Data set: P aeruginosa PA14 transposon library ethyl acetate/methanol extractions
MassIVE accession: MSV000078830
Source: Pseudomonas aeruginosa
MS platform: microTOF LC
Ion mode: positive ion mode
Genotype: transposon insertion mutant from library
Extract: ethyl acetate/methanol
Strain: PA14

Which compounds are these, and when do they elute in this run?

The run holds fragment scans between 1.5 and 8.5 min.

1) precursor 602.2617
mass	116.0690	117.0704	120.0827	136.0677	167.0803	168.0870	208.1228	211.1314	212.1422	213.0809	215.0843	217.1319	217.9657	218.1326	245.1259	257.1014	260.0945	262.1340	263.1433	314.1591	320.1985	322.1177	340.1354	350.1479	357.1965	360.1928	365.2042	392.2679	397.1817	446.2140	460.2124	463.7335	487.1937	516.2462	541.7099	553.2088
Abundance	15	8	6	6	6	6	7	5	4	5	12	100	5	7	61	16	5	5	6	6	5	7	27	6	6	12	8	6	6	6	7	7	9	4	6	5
annotation	-	C9H9+	C5H14NS+	-	-	-	C6H18N5OS+	-	C15H18N+	-	-	-	-	-	-	-	-	-	-	-	-	-	-	-	-	-	-	-	-	-	-	-	-	-	-	C28H33N4O6S+ (CH7NO lost)
2) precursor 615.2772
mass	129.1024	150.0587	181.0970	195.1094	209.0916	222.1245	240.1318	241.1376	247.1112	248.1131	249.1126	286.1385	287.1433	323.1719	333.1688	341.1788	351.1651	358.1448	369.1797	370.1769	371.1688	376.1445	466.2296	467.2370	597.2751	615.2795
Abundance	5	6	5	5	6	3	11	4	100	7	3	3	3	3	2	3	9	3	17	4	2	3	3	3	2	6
annotation	C6H13N2O+	C5H12NO2S+	C9H13N2O2+	C5H15N4O4+	C10H13N2O3+	-	-	-	-	-	-	-	-	-	-	-	-	-	-	-	-	-	-	-	-	C26H43N6O9S+ (precursor)
3) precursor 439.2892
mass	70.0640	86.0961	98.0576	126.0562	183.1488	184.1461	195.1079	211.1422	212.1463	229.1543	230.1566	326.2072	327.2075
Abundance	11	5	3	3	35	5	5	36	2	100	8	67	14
annotation	C4H8N+	C5H12N+	-	-	C10H19N2O+	-	C5H15N4O4+	-	-	C11H21N2O3+	-	C16H28N3O4+	C20H27N2O2+
4) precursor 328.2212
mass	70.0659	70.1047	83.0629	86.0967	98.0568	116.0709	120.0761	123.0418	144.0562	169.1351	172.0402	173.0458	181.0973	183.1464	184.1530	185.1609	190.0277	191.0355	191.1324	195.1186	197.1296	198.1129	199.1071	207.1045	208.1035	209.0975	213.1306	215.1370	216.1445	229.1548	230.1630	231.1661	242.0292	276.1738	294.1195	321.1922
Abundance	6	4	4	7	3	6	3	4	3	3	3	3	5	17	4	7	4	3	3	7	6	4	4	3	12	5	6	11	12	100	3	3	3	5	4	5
annotation	C4H8N+	-	-	C5H12N+	-	C5H10NO2+	-	C2H7N2O4+	-	-	-	-	C9H13N2O2+	-	-	-	-	-	-	C15H15+	C10H17N2O2+	-	C9H15N2O3+	-	-	-	-	C10H19N2O3+	-	C11H21N2O3+ (C5H9NO lost)	-	-	-	C15H22N3O2+ (CH8O2 lost)	-	-
5) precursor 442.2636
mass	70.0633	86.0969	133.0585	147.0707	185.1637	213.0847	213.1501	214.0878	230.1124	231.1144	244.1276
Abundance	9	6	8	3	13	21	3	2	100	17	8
annotation	C4H8N+	C5H12N+	-	-	C10H21N2O+	-	-	-	C9H16N3O4+	-	-
6) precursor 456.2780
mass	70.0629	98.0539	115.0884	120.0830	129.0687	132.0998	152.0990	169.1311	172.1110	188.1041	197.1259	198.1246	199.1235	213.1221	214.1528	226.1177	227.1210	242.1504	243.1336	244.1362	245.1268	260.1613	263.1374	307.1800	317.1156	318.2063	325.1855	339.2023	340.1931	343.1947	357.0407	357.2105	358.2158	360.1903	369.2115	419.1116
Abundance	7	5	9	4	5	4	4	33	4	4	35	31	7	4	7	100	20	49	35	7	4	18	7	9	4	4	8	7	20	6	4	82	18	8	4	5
annotation	-	-	C5H11N2O+	-	C10H9+	-	-	-	C12H14N+	-	C5H17N4O4+	C9H16N3O2+	C13H15N2+	-	C10H20N3O2+	C10H16N3O3+	-	C11H20N3O3+	C11H19N2O4+	-	-	C11H22N3O4+	-	-	-	-	C15H25N4O4+	C16H27N4O4+	-	C15H27N4O5+	-	C16H29N4O5+ (C5H9NO lost)	-	-	-	-
7) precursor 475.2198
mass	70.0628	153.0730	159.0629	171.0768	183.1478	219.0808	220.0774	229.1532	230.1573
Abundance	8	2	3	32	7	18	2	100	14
annotation	-	-	-	C7H11N2O3+	C10H19N2O+	-	-	C11H21N2O3+	-
8) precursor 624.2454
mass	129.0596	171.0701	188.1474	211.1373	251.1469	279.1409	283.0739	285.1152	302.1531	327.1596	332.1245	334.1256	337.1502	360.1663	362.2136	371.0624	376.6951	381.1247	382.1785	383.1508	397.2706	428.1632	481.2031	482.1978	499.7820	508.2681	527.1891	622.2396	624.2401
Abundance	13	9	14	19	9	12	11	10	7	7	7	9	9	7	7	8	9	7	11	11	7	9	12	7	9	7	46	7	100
annotation	-	C6H11N4S+	C10H22NS+	-	-	-	-	-	-	-	-	-	-	-	-	-	-	-	-	-	-	-	-	-	-	-	-	-	C29H39N5NaO7S+ (precursor)
9) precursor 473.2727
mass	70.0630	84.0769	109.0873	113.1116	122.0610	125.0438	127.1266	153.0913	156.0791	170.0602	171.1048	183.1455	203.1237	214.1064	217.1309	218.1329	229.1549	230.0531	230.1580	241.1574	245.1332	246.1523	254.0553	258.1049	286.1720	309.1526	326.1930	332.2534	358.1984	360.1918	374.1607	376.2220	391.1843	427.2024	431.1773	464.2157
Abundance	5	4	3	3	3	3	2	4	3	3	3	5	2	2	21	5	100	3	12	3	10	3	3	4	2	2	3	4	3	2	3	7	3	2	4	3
annotation	-	-	-	-	-	-	-	-	-	-	-	-	-	-	-	-	C11H21N2O3+	-	-	-	C19H17+	-	-	C17H12N3+	-	-	-	-	-	-	-	C20H30N3O4+ (C5H7NO lost)	-	-	-	-
10) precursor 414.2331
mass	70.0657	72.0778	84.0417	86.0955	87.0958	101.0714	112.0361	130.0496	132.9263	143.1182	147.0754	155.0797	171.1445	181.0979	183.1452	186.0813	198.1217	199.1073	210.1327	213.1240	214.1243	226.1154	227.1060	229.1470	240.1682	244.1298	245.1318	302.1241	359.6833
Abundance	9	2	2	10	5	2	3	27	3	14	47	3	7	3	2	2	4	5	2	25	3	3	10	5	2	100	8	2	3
annotation	C4H8N+	-	-	C5H12N+	-	-	-	C5H8NO3+	-	C7H15N2O+	C5H11N2O3+	-	-	-	-	-	-	C9H15N2O3+	-	C10H17N2O3+	-	-	C15H15O2+	-	-	C10H18N3O4+	-	-	-
11) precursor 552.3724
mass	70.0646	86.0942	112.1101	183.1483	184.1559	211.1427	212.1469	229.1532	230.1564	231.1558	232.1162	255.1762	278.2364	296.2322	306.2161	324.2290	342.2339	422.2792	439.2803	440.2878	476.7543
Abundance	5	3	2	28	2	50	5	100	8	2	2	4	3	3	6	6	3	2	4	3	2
annotation	C4H8N+	-	-	C10H19N2O+	-	-	-	C11H21N2O3+	-	-	-	-	-	-	-	C17H30N3O3+	-	-	-	-	-
12) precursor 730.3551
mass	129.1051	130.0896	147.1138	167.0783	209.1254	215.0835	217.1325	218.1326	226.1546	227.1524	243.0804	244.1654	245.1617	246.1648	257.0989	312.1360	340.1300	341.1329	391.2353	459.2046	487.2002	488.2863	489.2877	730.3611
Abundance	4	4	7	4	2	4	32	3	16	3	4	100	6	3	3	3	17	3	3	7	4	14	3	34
annotation	-	-	C6H15N2O2+	-	-	-	C13H17N2O+	-	C11H20N3O2+	-	-	C11H22N3O3+	C10H21N4O3+	-	-	-	-	-	-	-	-	-	-	C35H52N7O8S+ (precursor)
13) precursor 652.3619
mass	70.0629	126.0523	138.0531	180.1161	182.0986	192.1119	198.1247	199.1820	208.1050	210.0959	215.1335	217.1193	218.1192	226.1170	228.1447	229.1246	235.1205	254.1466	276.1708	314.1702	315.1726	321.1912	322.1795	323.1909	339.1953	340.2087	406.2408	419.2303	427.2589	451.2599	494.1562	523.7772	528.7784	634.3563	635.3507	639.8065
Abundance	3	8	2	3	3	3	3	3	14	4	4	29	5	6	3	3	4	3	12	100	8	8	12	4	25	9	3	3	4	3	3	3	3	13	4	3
annotation	-	-	-	-	-	-	-	-	C5H14N5O4+	-	-	-	C13H16NO2+	-	-	-	-	-	C15H22N3O2+	-	-	-	-	-	-	-	-	-	-	-	-	-	-	C30H48N7O8+ (H2O lost)	-	-
14) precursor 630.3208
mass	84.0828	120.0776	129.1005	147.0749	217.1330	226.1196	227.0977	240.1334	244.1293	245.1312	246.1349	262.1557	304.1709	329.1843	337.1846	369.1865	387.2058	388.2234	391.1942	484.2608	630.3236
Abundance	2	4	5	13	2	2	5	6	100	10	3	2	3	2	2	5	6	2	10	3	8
annotation	-	C3H10N3O2+	-	-	-	-	C5H15N4O6+	C11H18N3O3+	-	-	-	-	-	-	-	-	-	-	-	-	C30H44N7O8+ (precursor)
15) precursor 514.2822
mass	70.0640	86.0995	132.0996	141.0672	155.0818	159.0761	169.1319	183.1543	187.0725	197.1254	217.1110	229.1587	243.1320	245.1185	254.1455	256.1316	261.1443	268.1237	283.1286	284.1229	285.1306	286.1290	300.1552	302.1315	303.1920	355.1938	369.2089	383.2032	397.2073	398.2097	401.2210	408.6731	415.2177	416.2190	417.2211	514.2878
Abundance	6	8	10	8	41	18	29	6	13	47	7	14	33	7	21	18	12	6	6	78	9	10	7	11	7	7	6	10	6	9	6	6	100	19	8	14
annotation	C4H8N+	-	-	C6H9N2O2+	C7H11N2O2+	C6H11N2O3+	-	-	C7H11N2O4+	C5H17N4O4+	-	C16H21O+	-	C15H17O3+	C7H20N5O5+	-	C11H21N2O5+	C7H18N5O6+	C13H19N2O5+	-	-	-	C13H22N3O5+	-	-	-	-	-	C18H29N4O6+	C22H28N3O4+	-	-	C18H31N4O7+ (C5H9NO lost)	-	-	C23H40N5O8+ (precursor)
16) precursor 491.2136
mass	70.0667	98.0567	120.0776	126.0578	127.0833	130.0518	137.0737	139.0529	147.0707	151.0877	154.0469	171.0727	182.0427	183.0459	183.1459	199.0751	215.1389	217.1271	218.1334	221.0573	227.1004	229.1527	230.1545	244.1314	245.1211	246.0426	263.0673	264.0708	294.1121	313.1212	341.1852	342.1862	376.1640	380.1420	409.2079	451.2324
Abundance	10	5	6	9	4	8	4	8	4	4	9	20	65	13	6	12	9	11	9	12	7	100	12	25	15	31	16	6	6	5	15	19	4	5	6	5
annotation	C4H8N+	-	C3H10N3O2+	-	-	-	C4H13N2OS+	-	C4H11N4S+	C8H11N2O+	-	-	-	-	-	-	C10H19N2O3+	-	C9H20N3OS+	-	-	C11H21N2O3+	-	-	C12H21O3S+	C9H12NO5S+	-	-	-	-	-	-	-	C17H22N3O7+	-	-
17) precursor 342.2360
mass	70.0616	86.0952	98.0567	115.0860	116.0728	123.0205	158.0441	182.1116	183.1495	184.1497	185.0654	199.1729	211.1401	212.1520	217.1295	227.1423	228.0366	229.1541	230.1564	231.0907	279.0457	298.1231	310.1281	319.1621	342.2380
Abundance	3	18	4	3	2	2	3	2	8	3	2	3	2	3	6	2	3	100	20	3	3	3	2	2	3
annotation	-	C5H12N+	-	-	-	-	-	-	C10H19N2O+	-	-	-	-	-	-	-	-	C11H21N2O3+	-	-	-	-	-	-	C17H32N3O4+ (precursor)
18) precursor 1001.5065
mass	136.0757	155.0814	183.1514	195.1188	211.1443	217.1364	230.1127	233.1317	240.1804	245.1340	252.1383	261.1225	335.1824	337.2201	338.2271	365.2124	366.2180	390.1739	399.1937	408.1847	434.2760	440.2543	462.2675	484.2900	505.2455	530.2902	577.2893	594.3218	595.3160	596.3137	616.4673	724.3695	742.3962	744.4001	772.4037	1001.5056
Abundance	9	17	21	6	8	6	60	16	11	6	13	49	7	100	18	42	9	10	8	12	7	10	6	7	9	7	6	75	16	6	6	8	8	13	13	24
annotation	C8H10NO+	C7H11N2O2+	-	-	C11H19N2O2+	-	-	C18H17+	-	-	C17H18NO+	-	-	-	-	-	-	-	-	-	-	-	-	-	-	-	-	-	-	-	-	-	-	-	-	C50H69N10O12+ (precursor)

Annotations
1 (602.2617): Likely formula C29H39N5O7S ([M+H]+, ion C29H40N5O7S+). Confidence 0.94. It comes off at 3.0 min.
Structure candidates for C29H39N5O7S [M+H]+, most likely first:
- CSCCC(NC(=O)C1CCC(=O)N1)C(=O)N1CCCC1C(=O)NC(Cc1ccccc1)C(=O)N1CCCC1C(=O)O (in silico) 0.22
- none of these 0.78
2 (615.2772): Likely formula C26H42N6O9S ([M+H]+, ion C26H43N6O9S+). Likely class: Polypeptides. Confidence 0.92. It comes off at 1.9 min.
Structure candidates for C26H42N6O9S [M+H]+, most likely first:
- CSCCC(NC(=O)C1CCCN1C(=O)C(CCC(=O)O)NC(=O)C(CCCCN)NC(=O)C1CCC(=O)N1)C(=O)O (in silico) 0.21
- none of these 0.79
3 (439.2892): Likely formula C22H38N4O5 ([M+H]+, ion C22H39N4O5+). It comes off at 2.5 min.
Structure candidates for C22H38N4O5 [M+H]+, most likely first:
- CC(C)CC(N)C(=O)N1CCCC1C(=O)N1CCCC1C(=O)NC(CC(C)C)C(=O)O 0.13
- CCC(C)C(N)C(=O)N1CCCC1C(=O)N1CCCC1C(=O)NC(CC(C)C)C(=O)O (in silico) 0.06
- CCC(C)C(N)C(=O)N1CCCC1C(=O)N1CCCC1C(=O)NC(C(=O)O)C(C)CC (in silico) 0.05
- CCC(C)C(NC(=O)C1CCCN1C(=O)C1CCCN1C(=O)C(N)CC(C)C)C(=O)O (in silico) 0.04
- none of these 0.72
4 (328.2212): Likely formula C16H29N3O4 ([M+H]+, ion C16H30N3O4+). It comes off at 2.1 min.
Structure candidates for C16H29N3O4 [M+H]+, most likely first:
- CCC(C)C(NC(=O)C1CCCN1C(=O)C(N)C(C)C)C(=O)O 0.15
- Diprotin B, CC(C)CC(NC(=O)C1CCCN1C(=O)C(N)C(C)C)C(=O)O 0.15
- none of these 0.70
5 (442.2636): Likely formula C20H35N5O6 ([M+H]+, ion C20H36N5O6+). It comes off at 1.7 min.
Structure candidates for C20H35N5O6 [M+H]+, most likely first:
- CCC(C)C(N)C(=O)NC(C(=O)N1CCCC1C(=O)NC(CC(N)=O)C(=O)O)C(C)C (in silico) 0.10
- CC(C)CC(N)C(=O)NC(C(=O)N1CCCC1C(=O)NC(CC(N)=O)C(=O)O)C(C)C (in silico) 0.07
- none of these 0.83
6 (456.2780): Likely formula C21H37N5O6 ([M+H]+, ion C21H38N5O6+). Confidence 0.96. It comes off at 2.3 min.
Structure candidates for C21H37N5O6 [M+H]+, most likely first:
- CC(C)CC(NC(=O)C(CCC(N)=O)NC(=O)C1CCCN1C(=O)C(N)C(C)C)C(=O)O (in silico) 0.15
- CCC(C)C(NC(=O)C(CCC(N)=O)NC(=O)C1CCCN1C(=O)C(N)C(C)C)C(=O)O (in silico) 0.05
- none of these 0.80
7 (475.2198): The ion is C20H35N4O7S+. It comes off at 2.4 min.
8 (624.2454): Likely formula C29H39N5O7S ([M+Na]+, ion C29H39N5NaO7S+). This ion alone may not settle the call. It comes off at 3.0 min.
9 (473.2727): Likely formula C25H36N4O5 ([M+H]+, ion C25H37N4O5+). It comes off at 2.7 min.
Structure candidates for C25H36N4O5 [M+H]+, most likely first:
- CCC(C)C(NC(=O)C1CCCN1C(=O)C(Cc1ccccc1)NC(=O)C1CCCN1)C(=O)O (in silico) 0.19
- CC(C)CC(NC(=O)C1CCCN1C(=O)C(Cc1ccccc1)NC(=O)C1CCCN1)C(=O)O (in silico) 0.03
- none of these 0.78
10 (414.2331): Likely formula C18H31N5O6 ([M+H]+, ion C18H32N5O6+). Likely class: Polypeptides. Confidence 0.95. It comes off at 1.9 min.
Structure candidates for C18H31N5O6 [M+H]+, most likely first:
- CCC(C)C(NC(=O)CN)C(=O)N1CCCC1C(=O)NC(CCC(N)=O)C(=O)O (in silico) 0.11
- CC(C)CC(NC(=O)CN)C(=O)N1CCCC1C(=O)NC(CCC(N)=O)C(=O)O (in silico) 0.05
- none of these 0.84
11 (552.3724): Likely formula C28H49N5O6 ([M+H]+, ion C28H50N5O6+). It comes off at 3.0 min.
Structure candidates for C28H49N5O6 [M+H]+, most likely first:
- CC(C)CC(N)C(=O)N1CCCC1C(=O)NC(CC(C)C)C(=O)N1CCCC1C(=O)NC(CC(C)C)C(=O)O 0.33
- CCC(C)C(N)C(=O)N1CCCC1C(=O)NC(C(=O)N1CCCC1C(=O)NC(C(=O)O)C(C)CC)C(C)CC (in silico) 0.10
- none of these 0.57
12 (730.3551): Likely formula C35H51N7O8S ([M+H]+, ion C35H52N7O8S+). It comes off at 2.6 min.
Structure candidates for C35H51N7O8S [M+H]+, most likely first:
- CSCCC(NC(=O)C1CCC(=O)N1)C(=O)N1CCCC1C(=O)NC(Cc1ccccc1)C(=O)N1CCCC1C(=O)NC(CCCCN)C(=O)O (in silico) 0.23
- none of these 0.77
13 (652.3619): Likely formula C30H49N7O9 ([M+H]+, ion C30H50N7O9+). Likely class: Polypeptides. Confidence 0.95. It comes off at 2.1 min.
Structure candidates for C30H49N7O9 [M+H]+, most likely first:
- CC(C)CC(NC(=O)C1CCCN1C(=O)C(N)CCC(N)=O)C(=O)N1CCCC1C(=O)N1CCCC1C(=O)NC(C(=O)O)C(C)O (in silico) 0.08
- CCC(C)C(NC(=O)C1CCCN1C(=O)C(N)CCC(N)=O)C(=O)N1CCCC1C(=O)N1CCCC1C(=O)NC(C(=O)O)C(C)O (in silico) 0.04
- none of these 0.88
14 (630.3208): Likely formula C30H43N7O8 ([M+H]+, ion C30H44N7O8+). Confidence 0.95. It comes off at 2.2 min.
Structure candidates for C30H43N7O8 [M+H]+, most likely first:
- NCCCCC(NC(=O)C1CCC(=O)N1)C(=O)NC(Cc1ccccc1)C(=O)N1CCCC1C(=O)NC(CCC(N)=O)C(=O)O (in silico) 0.23
- none of these 0.77
15 (514.2822): Likely formula C23H39N5O8 ([M+H]+, ion C23H40N5O8+). It comes off at 2.2 min.
Structure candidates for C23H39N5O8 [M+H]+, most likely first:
- CC(C)CC(NC(=O)C(CCC(=O)O)NC(=O)CNC(=O)C1CCCN1C(=O)C(N)C(C)C)C(=O)O (in silico) 0.07
- CCC(C)C(NC(=O)C(CCC(=O)O)NC(=O)CNC(=O)C1CCCN1C(=O)C(N)C(C)C)C(=O)O (in silico) 0.04
- none of these 0.89
16 (491.2136): Likely formula C20H34N4O8S ([M+H]+, ion C20H35N4O8S+). Confidence 0.94. It comes off at 1.9 min.
17 (342.2360): [M+H]+ of C17H31N3O4: diprotin A, CCC(C)C(N)C(=O)N1CCCC1C(=O)NC(C(=O)O)C(C)CC, or an isomer much like it. Confidence 0.90. It comes off at 2.3 min.
Structure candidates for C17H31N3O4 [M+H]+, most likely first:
- diprotin A, CCC(C)C(N)C(=O)N1CCCC1C(=O)NC(C(=O)O)C(C)CC 0.38
- Ile-Pro-Leu, CCC(C)C(N)C(=O)N1CCCC1C(=O)NC(CC(C)C)C(=O)O 0.06
- Leu-Pro-Ile, CCC(C)C(NC(=O)C1CCCN1C(=O)C(N)CC(C)C)C(=O)O 0.05
- none of these 0.51
18 (1001.5065): Likely formula C50H68N10O12 ([M+H]+, ion C50H69N10O12+). It comes off at 2.8 min.
Structure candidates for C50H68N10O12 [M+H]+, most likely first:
- CCC(C)C(NC(=O)C1CCCN1C(=O)CNC(=O)C1CCCN1C(=O)C(Cc1ccccc1)NC(=O)C1CCCN1C(=O)C(N)Cc1ccc(O)cc1)C(=O)N1CCCC1C(=O)NC(CC(N)=O)C(=O)O 0.48
- none of these 0.52
